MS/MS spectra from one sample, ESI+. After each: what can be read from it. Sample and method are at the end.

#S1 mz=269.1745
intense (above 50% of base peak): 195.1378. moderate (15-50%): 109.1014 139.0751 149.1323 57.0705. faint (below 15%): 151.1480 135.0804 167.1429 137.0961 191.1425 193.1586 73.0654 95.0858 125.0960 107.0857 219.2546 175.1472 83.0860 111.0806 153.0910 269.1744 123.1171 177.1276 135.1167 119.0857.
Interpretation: C15H25O4+; most likely C15H24O4 as [M+H]+. No structure assigned. RT = 4.9 min.
Peaks:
269.1744 C15H25O4+ precursor
195.1378 C12H19O2+ loss of C3H6O2
193.1586 C13H21O+ loss of C2H4O3
191.1425 C13H19O+ loss of C2H6O3
167.1429 C11H19O+ loss of C4H6O3
151.1480 C11H19+ loss of C4H6O4
149.1323 C11H17+ loss of C4H8O4
139.0751 C8H11O2+ loss of C7H14O2
137.0961 C9H13O+ loss of C6H12O3
135.0804 C9H11O+ loss of C6H14O3
125.0960 C8H13O+ loss of C7H12O3
111.0806 C7H11O+ loss of C8H14O3
109.1014 C8H13+ loss of C7H12O4
107.0857 C8H11+ loss of C7H14O4
95.0858 C7H11+ loss of C8H14O4
83.0860 C6H11+ loss of C9H14O4
73.0654 C4H9O+ loss of C11H16O3
57.0705 C4H9+

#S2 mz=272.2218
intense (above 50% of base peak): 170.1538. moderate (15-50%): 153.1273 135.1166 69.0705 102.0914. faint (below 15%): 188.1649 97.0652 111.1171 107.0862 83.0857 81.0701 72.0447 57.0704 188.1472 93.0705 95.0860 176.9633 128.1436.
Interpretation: Ion formula C15H30NO3+; adduct and structure open. RT = 5.0 min.
Peaks:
188.1649 C10H22NO2+ loss of C5H8O
170.1538 C10H20NO+ loss of C5H10O2
153.1273 C10H17O+ loss of C5H13NO2
135.1166 C10H15+ loss of C5H15NO3
111.1171 C8H15+ loss of C7H15NO3
107.0862 C8H11+ loss of C7H19NO3
97.0652 C6H9O+ loss of C9H21NO2
95.0860 C7H11+ loss of C8H19NO3
93.0705 C7H9+ loss of C8H21NO3
83.0857 C6H11+ loss of C9H19NO3
81.0701 C6H9+ loss of C9H21NO3
69.0705 C5H9+
57.0704 C4H9+

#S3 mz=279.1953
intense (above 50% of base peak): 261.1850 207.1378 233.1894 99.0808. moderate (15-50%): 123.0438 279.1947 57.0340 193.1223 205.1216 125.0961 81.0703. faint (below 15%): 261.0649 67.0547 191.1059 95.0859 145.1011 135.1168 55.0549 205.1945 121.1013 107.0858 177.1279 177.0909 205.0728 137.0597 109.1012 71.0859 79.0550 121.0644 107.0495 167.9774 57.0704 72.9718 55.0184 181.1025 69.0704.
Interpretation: Ion formula C17H27O3+; adduct and structure open. RT = 4.9 min.
Peaks:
279.1947 C17H27O3+ precursor
261.1850 C17H25O2+ loss of H2O
233.1894 C16H25O+ loss of CH2O2
207.1378 C13H19O2+ loss of C4H8O
205.1945 C15H25+ loss of C2H2O3
205.1216 C13H17O2+ loss of C4H10O
193.1223 C12H17O2+ loss of C5H10O
191.1059 C12H15O2+ loss of C5H12O
177.1279 C12H17O+ loss of C5H10O2
177.0909 C11H13O2+ loss of C6H14O
145.1011 C11H13+ loss of C6H14O3
137.0597 C8H9O2+ loss of C9H18O
135.1168 C10H15+ loss of C7H12O3
125.0961 C8H13O+ loss of C9H14O2
123.0438 C7H7O2+ loss of C10H20O
121.1013 C9H13+ loss of C8H14O3
121.0644 C8H9O+ loss of C9H18O2
109.1012 C8H13+ loss of C9H14O3
107.0858 C8H11+ loss of C9H16O3
107.0495 C7H7O+ loss of C10H20O2
99.0808 C6H11O+ loss of C11H16O2
95.0859 C7H11+ loss of C10H16O3
81.0703 C6H9+ loss of C11H18O3
79.0550 C6H7+
71.0859 C5H11+
69.0704 C5H9+
67.0547 C5H7+
57.0704 C4H9+
57.0340 C3H5O+
55.0549 C4H7+
55.0184 C3H3O+

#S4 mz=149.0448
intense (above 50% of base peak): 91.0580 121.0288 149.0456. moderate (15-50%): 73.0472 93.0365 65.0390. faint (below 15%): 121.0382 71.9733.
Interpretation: No confident match or formula. RT = 5.0 min

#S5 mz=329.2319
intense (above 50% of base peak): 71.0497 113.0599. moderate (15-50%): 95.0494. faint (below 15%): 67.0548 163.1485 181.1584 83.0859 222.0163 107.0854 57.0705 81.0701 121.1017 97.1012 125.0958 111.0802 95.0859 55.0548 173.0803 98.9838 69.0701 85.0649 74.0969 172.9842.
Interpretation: Ion formula C18H33O5+; adduct and structure open. RT = 5.0 min.
Peaks:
181.1584 C12H21O+ loss of C6H12O4
163.1485 C12H19+ loss of C6H14O5
113.0599 C6H9O2+
107.0854 C8H11+
95.0494 C6H7O+
83.0859 C6H11+
81.0701 C6H9+
71.0497 C4H7O+
67.0548 C5H7+
57.0705 C4H9+

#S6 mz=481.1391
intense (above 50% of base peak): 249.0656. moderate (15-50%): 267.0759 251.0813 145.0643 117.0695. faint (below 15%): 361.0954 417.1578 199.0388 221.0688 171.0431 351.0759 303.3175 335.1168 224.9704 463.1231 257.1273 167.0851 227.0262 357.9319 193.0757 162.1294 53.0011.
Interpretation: No confident match or formula. RT = 4.9 min

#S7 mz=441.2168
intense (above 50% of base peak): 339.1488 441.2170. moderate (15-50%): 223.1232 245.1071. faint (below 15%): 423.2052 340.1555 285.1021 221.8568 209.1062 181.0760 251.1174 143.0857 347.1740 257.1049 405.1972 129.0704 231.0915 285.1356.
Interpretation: C28H29N2O3+ fits the precursor and fragments; [M+H]+ of C28H28N2O3. Structure not assigned. RT = 5.0 min.
Peaks:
441.2170 C28H29N2O3+ precursor
339.1488 C23H19N2O+ loss of C5H10O2
285.1021 C19H13N2O+ loss of C9H16O2
245.1071 C17H13N2+ loss of C11H16O3
223.1232 C15H15N2+

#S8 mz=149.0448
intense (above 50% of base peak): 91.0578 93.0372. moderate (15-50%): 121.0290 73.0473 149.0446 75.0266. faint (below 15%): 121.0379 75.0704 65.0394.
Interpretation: Not annotated. RT = 4.9 min

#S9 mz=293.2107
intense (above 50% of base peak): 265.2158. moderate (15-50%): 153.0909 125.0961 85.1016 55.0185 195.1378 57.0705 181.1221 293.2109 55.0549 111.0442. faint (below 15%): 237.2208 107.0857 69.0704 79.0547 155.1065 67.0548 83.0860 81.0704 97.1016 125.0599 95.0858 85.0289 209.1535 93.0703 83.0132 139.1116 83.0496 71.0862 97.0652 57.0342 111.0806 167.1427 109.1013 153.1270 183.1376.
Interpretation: Ion formula C18H29O3+; adduct and structure open. RT = 5.1 min.
Peaks:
293.2109 C18H29O3+ precursor
265.2158 C17H29O2+ loss of CO
237.2208 C16H29O+ loss of C2O2
209.1535 C13H21O2+ loss of C5H8O
195.1378 C12H19O2+ loss of C6H10O
181.1221 C11H17O2+ loss of C7H12O
155.1065 C9H15O2+ loss of C9H14O
153.0909 C9H13O2+ loss of C9H16O
139.1116 C9H15O+ loss of C9H14O2
125.0961 C8H13O+ loss of C10H16O2
125.0599 C7H9O2+ loss of C11H20O
111.0806 C7H11O+ loss of C11H18O2
111.0442 C6H7O2+ loss of C12H22O
107.0857 C8H11+ loss of C10H18O3
97.1016 C7H13+ loss of C11H16O3
97.0652 C6H9O+ loss of C12H20O2
95.0858 C7H11+ loss of C11H18O3
93.0703 C7H9+
85.1016 C6H13+
85.0289 C4H5O2+
83.0860 C6H11+
83.0496 C5H7O+
83.0132 C4H3O2+
81.0704 C6H9+
79.0547 C6H7+
71.0862 C5H11+
69.0704 C5H9+
67.0548 C5H7+
57.0705 C4H9+
57.0342 C3H5O+
55.0549 C4H7+
55.0185 C3H3O+

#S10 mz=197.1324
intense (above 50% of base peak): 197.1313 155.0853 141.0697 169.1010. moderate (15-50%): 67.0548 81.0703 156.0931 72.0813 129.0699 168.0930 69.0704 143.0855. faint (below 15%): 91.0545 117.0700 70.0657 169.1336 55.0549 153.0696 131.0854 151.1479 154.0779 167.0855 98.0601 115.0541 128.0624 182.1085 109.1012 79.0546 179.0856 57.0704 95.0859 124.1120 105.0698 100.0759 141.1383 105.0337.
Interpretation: Level 4: C15H17+. RT = 5.2 min.
Peaks:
197.1313 C15H17+ precursor
169.1010 C13H13+ loss of C2H4
168.0930 C13H12+•
167.0855 C13H11+ loss of C2H6
156.0931 C12H12+•
155.0853 C12H11+ loss of C3H6
153.0696 C12H9+ loss of C3H8
143.0855 C11H11+ loss of C4H6
141.0697 C11H9+ loss of C4H8
131.0854 C10H11+ loss of C5H6
129.0699 C10H9+ loss of C5H8
117.0700 C9H9+ loss of C6H8
115.0541 C9H7+ loss of C6H10
109.1012 C8H13+ loss of C7H4
91.0545 C7H7+ loss of C8H10
81.0703 C6H9+ loss of C9H8
79.0546 C6H7+ loss of C9H10
69.0704 C5H9+ loss of C10H8
67.0548 C5H7+ loss of C10H10
57.0704 C4H9+ loss of C11H8
55.0549 C4H7+ loss of C11H10

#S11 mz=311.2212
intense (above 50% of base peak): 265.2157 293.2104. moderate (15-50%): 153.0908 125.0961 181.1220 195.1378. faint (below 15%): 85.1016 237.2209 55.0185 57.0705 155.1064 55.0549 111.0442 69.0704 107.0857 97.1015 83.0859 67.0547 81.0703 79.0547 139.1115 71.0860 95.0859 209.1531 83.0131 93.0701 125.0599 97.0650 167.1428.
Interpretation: C18H31O4+; most likely C18H30O4 as [M+H]+. No structure assigned. RT = 5.1 min.
Peaks:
293.2104 C18H29O3+ loss of H2O
265.2157 C17H29O2+ loss of CH2O2
237.2209 C16H29O+ loss of C2H2O3
195.1378 C12H19O2+ loss of C6H12O2
181.1220 C11H17O2+ loss of C7H14O2
155.1064 C9H15O2+ loss of C9H16O2
153.0908 C9H13O2+ loss of C9H18O2
125.0961 C8H13O+ loss of C10H18O3
111.0442 C6H7O2+
107.0857 C8H11+
97.1015 C7H13+
85.1016 C6H13+
83.0859 C6H11+
81.0703 C6H9+
79.0547 C6H7+
69.0704 C5H9+
67.0547 C5H7+
57.0705 C4H9+
55.0549 C4H7+
55.0185 C3H3O+

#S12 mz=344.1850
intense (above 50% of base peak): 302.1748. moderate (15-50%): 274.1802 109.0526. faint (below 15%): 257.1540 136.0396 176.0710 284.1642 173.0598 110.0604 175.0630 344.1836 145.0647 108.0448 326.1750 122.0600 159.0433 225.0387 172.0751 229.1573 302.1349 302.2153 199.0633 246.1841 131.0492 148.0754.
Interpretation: Ion formula C20H26NO4+; adduct and structure open. RT = 4.9 min.
Peaks:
344.1836 C20H26NO4+ precursor
326.1750 C20H24NO3+ loss of H2O
302.1748 C18H24NO3+ loss of C2H2O
284.1642 C18H22NO2+ loss of C2H4O2
274.1802 C17H24NO2+ loss of C3H2O2
257.1540 C17H21O2+ loss of C3H5NO2
176.0710 C10H10NO2+ loss of C10H16O2
173.0598 C11H9O2+ loss of C9H17NO2
159.0433 C10H7O2+ loss of C10H19NO2
145.0647 C10H9O+ loss of C10H17NO3
136.0396 C7H6NO2+
122.0600 C7H8NO+
110.0604 C6H8NO+
109.0526 C6H7NO+•
108.0448 C6H6NO+

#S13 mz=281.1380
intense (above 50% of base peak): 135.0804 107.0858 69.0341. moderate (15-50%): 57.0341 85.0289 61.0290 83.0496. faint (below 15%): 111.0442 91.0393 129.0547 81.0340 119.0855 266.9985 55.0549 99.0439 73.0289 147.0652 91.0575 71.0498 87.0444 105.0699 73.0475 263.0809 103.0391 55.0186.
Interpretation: Ion formula C15H21O5+; adduct and structure open. RT = 4.9 min.
Candidates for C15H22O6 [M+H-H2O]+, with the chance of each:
Cc1ccc(C2OC(CO)C(O)C(C(O)CO)O2)cc1C 0.27
Cc1ccc(C2OCC(O)C(C(O)C(O)CO)O2)cc1C 0.09
Cc1ccc(C2OCC(O)C(C(O)C(O)CO)O2)c(C)c1 0.07
something else 0.57
Peaks:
147.0652 C6H11O4+ loss of C9H10O
135.0804 C9H11O+ loss of C6H10O4
129.0547 C6H9O3+ loss of C9H12O2
119.0855 C9H11+ loss of C6H10O5
111.0442 C6H7O2+ loss of C9H14O3
107.0858 C8H11+ loss of C7H10O5
99.0439 C5H7O2+ loss of C10H14O3
91.0393 C3H7O3+ loss of C12H14O2
85.0289 C4H5O2+ loss of C11H16O3
83.0496 C5H7O+ loss of C10H14O4
81.0340 C5H5O+
73.0289 C3H5O2+
69.0341 C4H5O+
61.0290 C2H5O2+
57.0341 C3H5O+
55.0549 C4H7+

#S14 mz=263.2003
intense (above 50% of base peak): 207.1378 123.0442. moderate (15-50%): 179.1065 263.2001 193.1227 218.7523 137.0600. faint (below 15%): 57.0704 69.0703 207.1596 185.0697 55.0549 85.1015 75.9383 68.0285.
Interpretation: Ion formula C17H27O2+; adduct and structure open. RT = 5.0 min.
Peaks:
263.2001 C17H27O2+ precursor
207.1378 C13H19O2+ loss of C4H8
193.1227 C12H17O2+ loss of C5H10
179.1065 C11H15O2+ loss of C6H12
137.0600 C8H9O2+ loss of C9H18
123.0442 C7H7O2+ loss of C10H20
69.0703 C5H9+ loss of C12H18O2
57.0704 C4H9+

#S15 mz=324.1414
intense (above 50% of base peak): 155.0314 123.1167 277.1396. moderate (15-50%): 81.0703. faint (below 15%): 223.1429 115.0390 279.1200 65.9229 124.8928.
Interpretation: C14H23NNaO6+; most likely C14H23NO6 as [M+Na]+. No structure assigned. RT = 4.9 min.
Peaks:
279.1200 C13H20NaO5+ loss of CH3NO
155.0314 C5H8NaO4+ loss of C9H15NO2
123.1167 C9H15+
115.0390 C5H7O3+
81.0703 C6H9+

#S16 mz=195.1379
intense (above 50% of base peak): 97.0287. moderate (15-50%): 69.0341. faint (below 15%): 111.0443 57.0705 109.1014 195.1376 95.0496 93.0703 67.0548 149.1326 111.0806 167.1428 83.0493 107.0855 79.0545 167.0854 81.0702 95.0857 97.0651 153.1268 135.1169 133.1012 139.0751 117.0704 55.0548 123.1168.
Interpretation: Ion formula C12H19O2+; adduct and structure open. RT = 4.9 min.
Peaks:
195.1376 C12H19O2+ precursor
167.1428 C11H19O+ loss of CO
149.1326 C11H17+ loss of CH2O2
111.0806 C7H11O+ loss of C5H8O
111.0443 C6H7O2+ loss of C6H12
109.1014 C8H13+ loss of C4H6O2
107.0855 C8H11+ loss of C4H8O2
97.0287 C5H5O2+ loss of C7H14
95.0496 C6H7O+ loss of C6H12O
93.0703 C7H9+ loss of C5H10O2
83.0493 C5H7O+ loss of C7H12O
81.0702 C6H9+ loss of C6H10O2
79.0545 C6H7+ loss of C6H12O2
69.0341 C4H5O+ loss of C8H14O
67.0548 C5H7+ loss of C7H12O2
57.0705 C4H9+ loss of C8H10O2

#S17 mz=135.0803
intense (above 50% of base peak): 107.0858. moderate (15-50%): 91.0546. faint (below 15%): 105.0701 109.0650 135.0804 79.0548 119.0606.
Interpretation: Ion formula C9H11O+; adduct and structure open. Class: Benzene and substituted derivatives. RT = 4.9 min.
Peaks:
135.0804 C9H11O+ precursor
109.0650 C7H9O+ loss of C2H2
107.0858 C8H11+ loss of CO
105.0701 C8H9+ loss of CH2O
91.0546 C7H7+ loss of C2H4O
79.0548 C6H7+ loss of C3H4O

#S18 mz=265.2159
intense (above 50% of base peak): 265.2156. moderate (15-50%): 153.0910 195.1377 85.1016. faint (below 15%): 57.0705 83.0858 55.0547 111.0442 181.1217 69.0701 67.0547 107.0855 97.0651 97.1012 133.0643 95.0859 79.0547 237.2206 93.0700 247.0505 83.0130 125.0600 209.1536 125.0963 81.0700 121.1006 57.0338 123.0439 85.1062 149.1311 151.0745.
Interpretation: Ion formula C17H29O2+; adduct and structure open. RT = 5.1 min.
Peaks:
265.2156 C17H29O2+ precursor
209.1536 C13H21O2+ loss of C4H8
195.1377 C12H19O2+ loss of C5H10
181.1217 C11H17O2+ loss of C6H12
153.0910 C9H13O2+ loss of C8H16
133.0643 C9H9O+ loss of C8H20O
125.0963 C8H13O+ loss of C9H16O
125.0600 C7H9O2+ loss of C10H20
123.0439 C7H7O2+ loss of C10H22
121.1006 C9H13+ loss of C8H16O2
111.0442 C6H7O2+ loss of C11H22
107.0855 C8H11+ loss of C9H18O2
97.1012 C7H13+ loss of C10H16O2
97.0651 C6H9O+ loss of C11H20O
95.0859 C7H11+ loss of C10H18O2
93.0700 C7H9+ loss of C10H20O2
85.1016 C6H13+ loss of C11H16O2
83.0858 C6H11+ loss of C11H18O2
83.0130 C4H3O2+ loss of C13H26
81.0700 C6H9+ loss of C11H20O2
79.0547 C6H7+ loss of C11H22O2
69.0701 C5H9+ loss of C12H20O2
67.0547 C5H7+ loss of C12H22O2
57.0705 C4H9+
57.0338 C3H5O+
55.0547 C4H7+

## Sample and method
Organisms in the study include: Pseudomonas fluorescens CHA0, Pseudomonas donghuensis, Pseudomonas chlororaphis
Mass spectrometer: Q Exactive HF
Preparation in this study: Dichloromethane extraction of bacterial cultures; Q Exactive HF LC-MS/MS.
Extract: dichloromethane
Project: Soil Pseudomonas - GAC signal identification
